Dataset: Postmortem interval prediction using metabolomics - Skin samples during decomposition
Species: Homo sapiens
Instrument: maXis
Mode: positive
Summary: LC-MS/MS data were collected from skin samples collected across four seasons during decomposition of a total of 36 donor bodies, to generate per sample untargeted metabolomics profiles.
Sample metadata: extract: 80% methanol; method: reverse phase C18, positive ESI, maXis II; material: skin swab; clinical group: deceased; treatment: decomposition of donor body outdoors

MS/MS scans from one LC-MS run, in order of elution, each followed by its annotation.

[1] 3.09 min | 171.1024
- +++ (> 25 %): 97.102 [C7H13+ (loss of C2H2O3)],125.097 [C8H13O+ (loss of CH2O2)]
- ++ (5–25 %): 83.087 [C6H11+ (loss of C3H4O3)],98.106,107.087 [C8H11+ (loss of CH2O2 + H2O)],126.101,143.107 [C8H15O2+ (loss of CO)],153.091 [C9H13O2+ (loss of H2O)],171.101 [C9H15O3+ (precursor)]
- + (≤ 5 %): 135.082 [C9H11O+ (loss of 2 H2O)]
Ion formula C9H15O3+; adduct and structure open. (p = 0.98)

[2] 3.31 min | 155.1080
- +++ (> 25 %): 109.102 [C8H13+ (loss of CH2O2)]
- ++ (5–25 %): 110.104,119.084 [C9H11+ (loss of 2 H2O)],137.099,155.109
- + (≤ 5 %): 83.086,95.083,111.081,127.119
C9H15O2+; most likely C9H14O2 as [M+H]+. No structure assigned. (p = 0.95).
Structure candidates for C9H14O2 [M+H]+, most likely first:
2-nonen-4-olide, CCCCCC1C=CC(=O)O1 43%
2-butan-2-yl-2,3-dihydropyran-6-one, CCC(C)C1CC=CC(=O)O1 5%
2-butyl-3-methyl-2H-furan-5-one, CCCCC1OC(=O)C=C1C 3%
something else 49%

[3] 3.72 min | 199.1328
- +++ (> 25 %): 85.030 [C4H5O2+ (loss of C7H14O)],153.130,181.123 [C11H17O2+ (loss of H2O)],199.135 [C11H19O3+ (precursor)]
- ++ (5–25 %): 86.031,95.088,135.118 [C10H15+ (loss of CH2O2 + H2O)],154.130,182.128
- + (≤ 5 %): 85.051,95.047,97.069,97.100,109.103 [C8H13+ (loss of C3H6O3)],119.087,121.100 [C9H13+ (loss of C2H6O3)],135.097,139.117,145.107,163.081,163.111,166.068,181.083
C11H19O3+; most likely C11H18O3 as [M+H]+. No structure assigned. (p = 0.92).
Structure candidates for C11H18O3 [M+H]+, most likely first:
4-(4-methylcyclohexyl)-4-oxobutanoic acid, CC1CCC(C(=O)CCC(=O)O)CC1 14%
2-hexyl-6-methyl-1,3-dioxin-4-one, CCCCCCC1OC(=O)C=C(C)O1 7%
CCCCCC(=O)CC1CCC(=O)O1 (in silico) 3%
something else 76%

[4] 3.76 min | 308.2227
- +++ (> 25 %): 308.223 [C18H30NO3+ (precursor)]
- ++ (5–25 %): 290.210 [C18H28NO2+ (loss of H2O)]
- + (≤ 5 %): 95.086 [C7H11+],178.124 [C11H16NO+ (loss of C7H14O2)],179.130,180.141,192.142,206.153 [C13H20NO+ (loss of C5H10O2)],262.217 [C17H28NO+ (loss of CH2O2)],263.213,273.186 [C18H25O2+ (loss of H2O + NH3)],275.202,289.186,291.198 [C18H27O3+ (loss of NH3)],292.197,306.202
Best ion formula, uncertain: C18H30NO3+. (p = 0.72)

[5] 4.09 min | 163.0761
- +++ (> 25 %): 105.035 [C7H5O+ (loss of C3H6O)],163.077 [C10H11O2+ (precursor)]
- + (≤ 5 %): 84.950,91.057,104.983,104.999,106.041,135.042
Ion formula C10H11O2+; adduct and structure open. May be an in-source fragment. (p = 1.00)
